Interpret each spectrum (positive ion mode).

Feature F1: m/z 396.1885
113.0707 (413) C5H9N2O+
115.0870 (656) C5H11N2O+
116.0715 (645) C5H10NO2+
136.0760 (10000) C8H10NO+
137.0796 (1110)
159.0770 (2622) C6H11N2O3+
193.0978 (6030) C10H13N2O2+
194.0996 (1030)
322.1410 (409) C15H20N3O5+ loss of C2H6N2O
What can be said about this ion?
Ion C17H26N5O6+, likely [M+H]+ of C17H25N5O6; structure open. Likely class: Polypeptides. Estimated probability 0.99. RT = 44 s.
Possible structures for C17H25N5O6 [M+H]+ (probability): NCC(=O)NC(Cc1ccc(O)cc1)C(=O)NC(CCCNC(N)=O)C(=O)O (in silico) 0.19; other 0.81

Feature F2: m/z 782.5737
86.0977 (657) C5H12N+
146.9832 (5737)
184.0753 (10000)
577.5244 (1906)
578.5286 (759)
599.5071 (3367)
600.5113 (1440)
723.5004 (3186) C39H73NaO8P+ loss of C3H9N
724.5040 (1423)
782.5743 (4775) C42H82NNaO8P+ (precursor)
What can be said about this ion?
Composition C42H82NNaO8P+; not identified further. Likely class: Glycerophospholipids. Estimated probability 1.00. RT = 503 s

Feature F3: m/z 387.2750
178.1212 (2937) C9H17NNaO+
205.1317 (10000) C10H18N2NaO+
206.1345 (1205)
Identity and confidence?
Composition C20H36N4NaO2+; not identified further. Estimated probability 0.98. RT = 233 s

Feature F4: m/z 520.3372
70.0668 (403)
86.0980 (446)
87.0450 (1238) C4H7O2+
89.0604 (9717) C4H9O2+
90.0657 (752)
110.0725 (1219)
120.0828 (516)
133.0868 (10000) C6H13O3+
134.0906 (980)
136.0761 (531)
177.1142 (4626)
188.0724 (1304) C11H10NO2+
205.0983 (546)
221.1402 (558) C10H21O5+
235.1226 (704)
345.1720 (837)
503.3101 (1453) C22H47O12+ loss of NH3
504.3107 (513)
Annotation?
Composition C22H50NO12+; not identified further. Likely class: Organooxygen compounds. Estimated probability 0.97. RT = 207 s

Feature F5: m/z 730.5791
135.1178 (424) C10H15+
184.0749 (3945)
265.2543 (489) C18H33O+
294.3191 (617)
307.3023 (911) C21H39O+
308.3014 (532)
339.2922 (10000)
340.2953 (2467)
392.2959 (1803)
589.5590 (585) C39H73O3+
591.5737 (560) C39H75O3+
Annotation?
Composition C41H81NO7P+; not identified further. Likely class: Glycerophospholipids. Estimated probability 0.99. RT = 544 s

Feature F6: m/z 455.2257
70.0653 (2620) C4H8N+
110.0705 (1009) C5H8N3+
127.0871 (10000) C6H11N2O+
128.0893 (861)
155.0820 (8960) C7H11N2O2+
156.0851 (1056)
186.0855 (945)
198.1219 (922)
226.1186 (2312) C10H16N3O3+
252.1337 (1486) C12H18N3O3+
269.1626 (608) C12H21N4O3+
276.1436 (828) C12H22NO6+
283.1424 (588)
284.1250 (981) C12H18N3O5+
301.1510 (2078) C12H21N4O5+
380.1929 (900) C17H26N5O5+ loss of C2H5NO2
398.1703 (937)
398.2022 (1357) C17H28N5O6+ loss of C2H3NO
Which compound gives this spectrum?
Ion C19H31N6O7+, likely [M+H]+ of C19H30N6O7; structure open. Likely class: Polypeptides. Estimated probability 0.94. RT = 34 s.
Possible structures for C19H30N6O7 [M+H]+ (probability): NCC(=O)N1CCCC1C(=O)N1CCCC1C(=O)NC(CCC(N)=O)C(=O)NCC(=O)O (in silico) 0.21; other 0.79

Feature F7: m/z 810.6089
146.9834 (1156) C4H4O4P+
184.0752 (10000)
185.0787 (575)
603.5421 (427)
625.5228 (1001)
749.5165 (909)
808.5909 (1182)
810.6050 (866) C46H85NO8P+ (precursor)
What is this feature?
Ion C46H85NO8P+, likely [M+H]+ of C46H84NO8P; structure open. Likely class: Glycerophospholipids. Estimated probability 0.94. RT = 466 s

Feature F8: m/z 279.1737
84.0817 (424) C5H10N+
86.0977 (918) C5H12N+
93.0474 (718)
103.0555 (1621) C8H7+
110.0721 (2434)
120.0821 (10000) C8H10N+
121.0858 (613)
176.1196 (494)
What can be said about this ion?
[M+H]+ of C15H22N2O3: H-Ile-Phe, CCC(C)C(N)C(=O)NC(Cc1ccccc1)C(=O)O, or an isomer much like it. Likely class: Carboxylic acids and derivatives. Estimated probability 0.94. RT = 196 s.
Possible structures for C15H22N2O3 [M+H]+ (probability): H-Phe-Leu-OH, CC(C)CC(NC(=O)C(N)Cc1ccccc1)C(=O)O 0.13; H-Ile-Phe, CCC(C)C(N)C(=O)NC(Cc1ccccc1)C(=O)O 0.04; Phenylalanylisoleucine, CCC(C)C(NC(=O)C(N)Cc1ccccc1)C(=O)O 0.04; other 0.79

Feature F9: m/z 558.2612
136.0770 (5049) C8H10NO+
166.0886 (1954)
202.0889 (3223)
219.1169 (2358) C17H15+
246.1272 (7754) C18H16N+
247.1116 (10000) C18H15O+
248.1152 (1356)
264.1371 (7036)
265.1354 (1121) C17H17N2O+
267.1367 (3083)
274.1222 (3096) C19H16NO+
275.1067 (1516) C19H15O2+
292.1321 (1614)
375.1721 (1405) C23H23N2O3+
376.1574 (1542)
393.1797 (1187)
522.2410 (1127)
540.2537 (2057)
Best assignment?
Ion C27H36N5O8+, likely [M+H]+ of C27H35N5O8; structure open. Likely class: Polypeptides. Estimated probability 0.98. RT = 198 s.
Possible structures for C27H35N5O8 [M+H]+ (probability): CC(O)C(NC(=O)C(Cc1ccc(O)cc1)NC(=O)C(N)CCC(N)=O)C(=O)NC(Cc1ccccc1)C(=O)O (in silico) 0.21; other 0.79

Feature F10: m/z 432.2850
87.0454 (596) C4H7O2+
89.0611 (10000) C4H9O2+
90.0650 (597)
110.0728 (1985)
133.0873 (7881) C6H13O3+
134.0914 (654)
177.1142 (2939)
415.2596 (965)
Identity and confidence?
Composition C18H42NO10+; not identified further. Likely class: Organooxygen compounds. Estimated probability 1.00. RT = 194 s

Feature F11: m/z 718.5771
184.0748 (10000)
185.0777 (683)
575.5065 (1493) C37H67O4+
576.5118 (493)
577.5242 (2136) C37H69O4+
578.5291 (995)
718.5781 (403) C40H81NO7P+ (precursor)
Which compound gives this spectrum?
ether phosphatidylcholine; PC O-32:1; C40H80NO7P; [M+H]+. Only the total of carbons and double bonds is known. RT = 564 s

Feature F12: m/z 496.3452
86.0977 (489) C5H12N+
104.1083 (2101) C5H14NO+
125.0012 (688) C2H6O4P+
184.0756 (10000) C12H10NO+
185.0802 (525)
313.2766 (549)
496.3457 (1566) C24H51NO7P+ (precursor)
What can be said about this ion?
Composition C24H51NO7P+; not identified further. Estimated probability 0.99. RT = 399 s

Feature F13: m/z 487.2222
120.0816 (10000) C8H10N+
121.0844 (1155)
129.0667 (470) C5H9N2O2+
147.0775 (612) C5H11N2O3+
157.0618 (600) C6H9N2O3+
166.0858 (586) C9H12NO2+
207.1144 (1050) C11H15N2O2+
304.1304 (504) C15H18N3O4+
313.1563 (1127) C18H21N2O3+
Annotation?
Ion C24H31N4O7+, likely [M+H]+ of C24H30N4O7; structure open. Likely class: Polypeptides. Estimated probability 0.96. RT = 218 s.
Possible structures for C24H30N4O7 [M+H]+ (probability): NC(CO)C(=O)NC(CO)C(=O)NC(Cc1ccccc1)C(=O)NC(Cc1ccccc1)C(=O)O (in silico) 0.21; other 0.79

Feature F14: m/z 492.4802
187.0347 (978)
193.0891 (822)
224.2366 (1249) C15H30N+
236.2408 (2769)
237.2412 (936)
252.2703 (833) C17H34N+
254.2535 (1020)
255.1323 (968)
264.2701 (10000) C18H34N+
265.2736 (1624)
270.3160 (1447) C18H40N+
489.3395 (1061)
489.3945 (1061)
490.3147 (1113)
What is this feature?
Lipid: Cer 18:1;O2/14:0 (C32H63NO3, [M+H-H2O]+). Double-bond positions are not determined. RT = 610 s

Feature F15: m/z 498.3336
70.0662 (2473) C4H8N+
84.0816 (1256) C5H10N+
86.0974 (2649) C5H12N+
110.0731 (1633)
120.0821 (4617) C8H10N+
129.1037 (4500) C6H13N2O+
139.0502 (1062) C6H7N2O2+
183.1504 (10000) C10H19N2O+
185.1656 (1407) C10H21N2O+
188.0726 (2233) C11H10NO2+
189.1254 (1843) C8H17N2O3+
211.1459 (3379) C11H19N2O2+
240.0999 (2583)
240.1345 (1509) C11H18N3O3+
268.0947 (2825)
286.1779 (7759) C13H24N3O4+
287.1779 (1521)
402.2072 (1906)
Which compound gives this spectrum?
Ion C24H44N5O6+, likely [M+H]+ of C24H43N5O6; structure open. Likely class: Polypeptides. Estimated probability 0.96. RT = 206 s

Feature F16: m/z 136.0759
65.0385 (1149) C5H5+ loss of C3H5NO
66.0363 (440)
77.0394 (661) C6H5+ loss of C2H5NO
91.0545 (10000) C7H7+ loss of CH3NO
92.0577 (773)
93.0457 (4719)
94.0418 (435)
107.0500 (3555) C7H7O+ loss of CH3N
108.0525 (481)
117.0581 (639)
119.0467 (491)
121.0399 (3926)
What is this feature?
Composition C8H10NO+; not identified further. May be an in-source fragment. Estimated probability 1.00. RT = 25 s

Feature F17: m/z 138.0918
77.0401 (545) C6H5+ loss of C2H7NO
80.0508 (414) C5H6N+ loss of C3H6O
94.0650 (1713) C6H8N+ loss of C2H4O
95.0739 (1472)
96.0820 (502) C6H10N+ loss of C2H2O
108.0816 (600) C7H10N+ loss of CH2O
110.0962 (442) C7H12N+ loss of CO
118.9203 (545)
138.0915 (10000) C8H12NO+ (precursor)
Which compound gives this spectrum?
Ion C8H12NO+, likely [M+H]+ of C8H11NO; structure open. Likely class: Pyridines and derivatives. Estimated probability 0.92. RT = 53 s

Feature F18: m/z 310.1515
83.0607 (817) C4H7N2+
91.0540 (1002) C7H7+
110.0715 (10000) C5H8N3+
111.0761 (736)
112.0869 (1054) C5H10N3+
123.0439 (740) C7H7O2+
129.1023 (748) C6H13N2O+
131.0035 (720)
136.0767 (4458) C8H10NO+
137.0793 (1110)
166.0844 (748)
167.0920 (905) C7H11N4O+
185.1050 (2220)
197.1075 (974)
215.1142 (1304) C8H15N4O3+ loss of C5H5NO
232.1408 (1581)
235.1184 (909) C11H15N4O2+ loss of C2H5NO2
277.1399 (958)
Best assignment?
Ion C13H20N5O4+, likely [M+H]+ of C13H19N5O4; structure open. Estimated probability 0.95. RT = 28 s.
Possible structures for C13H19N5O4 [M+H]+ (probability): O=C(O)CNC(=O)C(Cc1cnc[nH]1)NC(=O)C1CCCN1 0.10; NC(Cc1cnc[nH]1)C(=O)NCC(=O)N1CCCC1C(=O)O 0.04; other 0.86

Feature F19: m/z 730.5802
135.1185 (441)
184.0753 (10000)
185.0781 (449)
294.3188 (490)
307.3026 (764) C21H39O+
308.3017 (429)
339.2928 (8701)
340.2961 (2119)
367.3232 (435) C23H43O3+
392.2957 (1241)
589.5614 (527) C39H73O3+
591.5746 (511) C39H75O3+
What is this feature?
Composition C41H81NO7P+; not identified further. Likely class: Glycerophospholipids. Estimated probability 0.99. RT = 511 s

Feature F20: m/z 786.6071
146.9837 (496) C4H4O4P+
184.0758 (10000) C12H10NO+
185.0786 (469)
603.5413 (413)
605.5558 (3271)
606.5623 (1002)
783.5818 (464)
786.6085 (566) C44H85NO8P+ (precursor)
Identity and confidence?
Composition C44H85NO8P+; not identified further. Likely class: Glycerophospholipids. Estimated probability 0.98. RT = 437 s

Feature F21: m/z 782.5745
146.9830 (1416) C2H5NaO4P+
184.0755 (10000) C12H10NO+
577.5259 (613)
599.5074 (1088)
600.5118 (450)
723.4994 (988) C39H73NaO8P+ loss of C3H9N
724.5020 (458)
782.5729 (1802) C42H82NNaO8P+ (precursor)
Identity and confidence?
Composition C42H82NNaO8P+; not identified further. Likely class: Glycerophospholipids. Estimated probability 0.97. RT = 446 s

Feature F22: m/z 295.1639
91.0540 (1147) C7H7+
119.0488 (2683) C8H7O+
136.0751 (10000) C8H10NO+
137.0784 (599)
Identity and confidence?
[M+H]+ of H-Tyr-Leu-OH (C15H22N2O4); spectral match. CC(C)CC(NC(=O)C(N)Cc1ccc(O)cc1)C(=O)O Ambiguous: H-Tyr-Ile-OH (CCC(C)C(NC(=O)C(N)Cc1ccc(O)cc1)C(=O)O) fits too. RT = 166 s

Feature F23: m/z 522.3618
104.1087 (2007)
125.0017 (611)
184.0755 (10000) C12H10NO+
185.0792 (655)
339.2935 (421)
522.3619 (1624) C26H53NO7P+ (precursor)
Identity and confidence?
Composition C26H53NO7P+; not identified further. Likely class: Glycerophospholipids. Estimated probability 1.00. RT = 409 s

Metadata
Organism: Homo sapiens
Instrument: maXis
Material: saliva
Time: time point 3
Extract: methanol
Title: SEED - Saliva Metabolomics
Tags: SEED, Saliva
Accession: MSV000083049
